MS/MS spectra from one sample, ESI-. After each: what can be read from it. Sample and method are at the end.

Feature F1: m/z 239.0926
85.030 12 C4H5O2- (C8H10O3 lost)
95.014 11 C5H3O2- (C7H12O3 lost)
113.025 13 C5H5O3- (C7H10O2 lost)
125.061 9 C7H9O2- (C5H6O3 lost)
179.071 11 C10H11O3- (C2H4O2 lost)
193.087 12 C11H13O3- (CH2O2 lost)
195.103 7 C11H15O3- (CO2 lost)
197.082 37 C10H13O4- (C2H2O lost)
221.082 23 C12H13O4- (H2O lost)
239.093 100 precursor
Which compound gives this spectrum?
The ion is C12H15O5-. Class: Organooxygen compounds. CE 27.5.

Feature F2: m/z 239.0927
71.050 5 C4H7O- (C8H8O4 lost)
85.066 5 C5H9O- (C7H6O4 lost)
109.030 7 C6H5O2- (C6H10O3 lost)
111.045 6 C6H7O2- (C6H8O3 lost)
127.040 8 C6H7O3- (C6H8O2 lost)
179.072 9 C10H11O3- (C2H4O2 lost)
183.066 12 C9H11O4- (C3H4O lost)
193.087 8 C11H13O3- (CH2O2 lost)
221.082 45 C12H13O4- (H2O lost)
239.093 100 precursor
Best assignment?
The ion is C12H15O5-. CE 27.5.

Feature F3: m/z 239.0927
85.030 11 C4H5O2- (C8H10O3 lost)
95.014 8 C5H3O2- (C7H12O3 lost)
113.025 10 C5H5O3- (C7H10O2 lost)
125.061 11 C7H9O2- (C5H6O3 lost)
179.071 9 C10H11O3- (C2H4O2 lost)
193.087 10 C11H13O3- (CH2O2 lost)
195.102 7 C11H15O3- (CO2 lost)
197.082 40 C10H13O4- (C2H2O lost)
221.082 21 C12H13O4- (H2O lost)
239.093 100 precursor
Identity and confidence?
The ion is C12H15O5-. Class: Organooxygen compounds. CE 27.5.

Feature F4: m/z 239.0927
99.045 20 C5H7O2- (C7H8O3 lost)
111.045 21 C6H7O2- (C6H8O3 lost)
127.040 43 C6H7O3- (C6H8O2 lost)
179.072 17 C10H11O3- (C2H4O2 lost)
180.079 18 C10H12O3-•
181.051 11 C9H9O4- (C3H6O lost)
183.066 16 C9H11O4- (C3H4O lost)
195.103 13 C11H15O3- (CO2 lost)
197.082 24 C10H13O4- (C2H2O lost)
239.093 100 precursor
Annotation?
The ion is C12H15O5-. CE 27.5.

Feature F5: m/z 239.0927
99.045 17 C5H7O2- (C7H8O3 lost)
111.045 24 C6H7O2- (C6H8O3 lost)
127.040 34 C6H7O3- (C6H8O2 lost)
179.072 15 C10H11O3- (C2H4O2 lost)
180.079 20 C10H12O3-•
181.051 16 C9H9O4- (C3H6O lost)
183.066 22 C9H11O4- (C3H4O lost)
195.103 13 C11H15O3- (CO2 lost)
197.082 21 C10H13O4- (C2H2O lost)
239.093 100 precursor
Which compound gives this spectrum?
The ion is C12H15O5-. CE 27.5.

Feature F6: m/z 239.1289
57.034 11 C3H5O- (C10H14O3 lost)
81.035 49 C5H5O- (C8H14O3 lost)
85.030 37 C4H5O2- (C9H14O2 lost)
85.066 29 C5H9O- (C8H10O3 lost)
151.113 11 C10H15O- (C3H4O3 lost)
167.144 100 C11H19O- (C2O3 lost)
177.128 14 C12H17O- (CH2O3 lost)
195.139 19 C12H19O2- (CO2 lost)
221.118 18 C13H17O3- (H2O lost)
239.129 96 precursor
Identity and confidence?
The ion is C13H19O4-. CE 27.5.

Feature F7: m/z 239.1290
101.061 8 C5H9O2- (C8H10O2 lost)
109.066 6 C7H9O- (C6H10O3 lost)
111.082 5 C7H11O- (C6H8O3 lost)
139.040 15 C7H7O3- (C6H12O lost)
154.064 33 C8H10O3-•
167.144 11 C11H19O- (C2O3 lost)
179.108 5 C11H15O2- (C2H4O2 lost)
182.058 3
195.139 100 C12H19O2- (CO2 lost)
239.130 5 precursor
What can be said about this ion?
The ion is C13H19O4-. CE 27.5.

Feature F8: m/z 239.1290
57.035 14 C3H5O- (C10H14O3 lost)
71.050 30 C4H7O- (C9H12O3 lost)
83.050 22 C5H7O- (C8H12O3 lost)
85.030 100 C4H5O2- (C9H14O2 lost)
141.129 7 C9H17O- (C4H2O3 lost)
195.139 7 C12H19O2- (CO2 lost)
197.082 10 C10H13O4- (C3H6 lost)
221.085 8
221.118 48 C13H17O3- (H2O lost)
239.129 95 precursor
Identity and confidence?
The ion is C13H19O4-. CE 27.5.

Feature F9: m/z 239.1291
57.034 14 C3H5O- (C10H14O3 lost)
83.050 20 C5H7O- (C8H12O3 lost)
85.030 100 C4H5O2- (C9H14O2 lost)
111.045 16 C6H7O2- (C7H12O2 lost)
169.123 11 C10H17O2- (C3H2O2 lost)
221.046 26
221.083 14
221.118 44 C13H17O3- (H2O lost)
223.028 49
239.129 99 precursor
What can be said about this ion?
The ion is C13H19O4-. CE 27.5.

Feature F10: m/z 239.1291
59.014 4
177.128 4
195.139 100 C12H19O2- (CO2 lost)
196.143 3
239.129 10 precursor
Best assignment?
The ion is C13H19O4-. CE 27.5.

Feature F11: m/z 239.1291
57.035 16 C3H5O- (C10H14O3 lost)
71.050 60 C4H7O- (C9H12O3 lost)
83.050 22 C5H7O- (C8H12O3 lost)
85.030 94 C4H5O2- (C9H14O2 lost)
141.129 14 C9H17O- (C4H2O3 lost)
178.027 19
195.139 45 C12H19O2- (CO2 lost)
221.084 11
221.118 30 C13H17O3- (H2O lost)
239.129 100 precursor
Annotation?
The ion is C13H19O4-. CE 27.5.

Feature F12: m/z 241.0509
143.050 27 C10H7O- (C4H2O3 lost)
171.045 29 C11H7O2- (C3H2O2 lost)
173.061 14
185.061 45 C12H9O2- (C2O2 lost)
195.045 18 C13H7O2- (CH2O2 lost)
196.053 15 C13H8O2-•
197.061 34 C13H9O2- (CO2 lost)
199.040 48 C12H7O3- (C2H2O lost)
213.056 72 C13H9O3- (CO lost)
241.051 100 precursor
What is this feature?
The ion is C14H9O4-. CE 27.5.

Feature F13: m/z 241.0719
125.025 17 C6H5O3- (C5H8O3 lost)
153.020 27 C7H5O4- (C4H8O2 lost)
163.004 82
167.072 15 C9H11O3- (C2H2O3 lost)
178.027 88 C9H6O4-•
181.014 45 C8H5O5- (C3H8O lost)
183.066 27 C9H11O4- (C2H2O2 lost)
193.051 59 C10H9O4- (CH4O2 lost)
211.061 100 C10H11O5- (CH2O lost)
241.072 45 precursor
Annotation?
The ion is C11H13O6-. CE 27.5.

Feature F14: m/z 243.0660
135.045 2 C8H7O2- (C6H4O2 lost)
157.066 2 C11H9O- (C3H2O3 lost)
159.045 33 C10H7O2- (C4H4O2 lost)
173.061 6 C11H9O2- (C3H2O2 lost)
175.077 6
183.045 2 C12H7O2- (C2H4O2 lost)
199.076 5 C13H11O2- (CO2 lost)
201.056 21 C12H9O3- (C2H2O lost)
225.056 5 C14H9O3- (H2O lost)
243.066 100 precursor
Identity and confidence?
The ion is C14H11O4-. CE 27.5.

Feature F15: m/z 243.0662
135.045 2 C8H7O2- (C6H4O2 lost)
157.066 2 C11H9O- (C3H2O3 lost)
159.045 33 C10H7O2- (C4H4O2 lost)
172.053 2
173.061 6 C11H9O2- (C3H2O2 lost)
175.076 7
199.076 6 C13H11O2- (CO2 lost)
201.056 21 C12H9O3- (C2H2O lost)
225.056 4 C14H9O3- (H2O lost)
243.066 100 precursor
Best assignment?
The ion is C14H11O4-. CE 27.5.

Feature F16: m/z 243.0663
135.046 2 C8H7O2- (C6H4O2 lost)
159.045 31 C10H7O2- (C4H4O2 lost)
172.053 2
173.061 6 C11H9O2- (C3H2O2 lost)
175.076 6
185.061 2 C12H9O2- (C2H2O2 lost)
199.077 5 C13H11O2- (CO2 lost)
201.056 19 C12H9O3- (C2H2O lost)
225.056 5 C14H9O3- (H2O lost)
243.066 100 precursor
Which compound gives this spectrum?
The ion is C14H11O4-. CE 27.5.

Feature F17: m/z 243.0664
135.045 3 C8H7O2- (C6H4O2 lost)
157.066 3 C11H9O- (C3H2O3 lost)
159.045 38 C10H7O2- (C4H4O2 lost)
173.061 7 C11H9O2- (C3H2O2 lost)
175.077 7
183.045 2 C12H7O2- (C2H4O2 lost)
199.077 6 C13H11O2- (CO2 lost)
201.056 22 C12H9O3- (C2H2O lost)
225.056 5 C14H9O3- (H2O lost)
243.066 100 precursor
Annotation?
The ion is C14H11O4-. CE 27.5.

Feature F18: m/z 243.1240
59.014 5 C2H3O2- acetate or sugar cross-ring ion
97.029 5 C5H5O2- (C7H14O3 lost)
99.009 4 C4H3O3- from *C(=O)CCC(=O)O
125.097 4 C8H13O- (C4H6O4 lost)
163.113 5 C11H15O- (CH4O4 lost)
181.123 23 C11H17O2- (CH2O3 lost)
201.113 16 C10H17O4- (C2H2O lost)
207.103 35 C12H15O3- (2 H2O lost)
225.113 100 C12H17O4- (H2O lost)
243.124 19 precursor
What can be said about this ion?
[M-H]-, C12H20O5, C(CC(=O)O)C(=O)CCCCCCCC(=O)O, 4-Oxododecanedioic acid [level 2] In shorthand, FA 12:2;O3. A positional isomer or stereoisomer could give the same spectrum. (Organic acids and derivatives / Keto acids and derivatives). CE 27.5.

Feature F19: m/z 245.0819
109.030 8 C6H5O2- (C8H8O2 lost)
159.045 12 C10H7O2- (C4H6O2 lost)
161.061 12 C10H9O2- (C4H4O2 lost)
175.040 9 C10H7O3- (C4H6O lost)
175.076 9 C11H11O2- (C3H2O2 lost)
187.040 16 C11H7O3- (C3H6O lost)
188.048 13 C11H8O3-•
203.071 35 C12H11O3- (C2H2O lost)
227.071 7 C14H11O3- (H2O lost)
245.082 100 precursor
Best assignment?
The ion is C14H13O4-. CE 27.5.

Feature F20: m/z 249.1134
102.942 1
175.077 7 C11H11O2- (C3H6O2 lost)
189.092 10 C12H13O2- (C2H4O2 lost)
190.101 4 C12H14O2-•
193.087 1 C11H13O3- (C3H4O lost)
217.087 11 C13H13O3- (CH4O lost)
218.119 1
221.155 1
233.082 1 C13H13O4- (CH4 lost)
249.113 100 precursor
Identity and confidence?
The ion is C14H17O4-. CE 27.5.

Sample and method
Organism listed for the study: Callistemon rigidus
Mass spectrometer: Q Exactive
Study: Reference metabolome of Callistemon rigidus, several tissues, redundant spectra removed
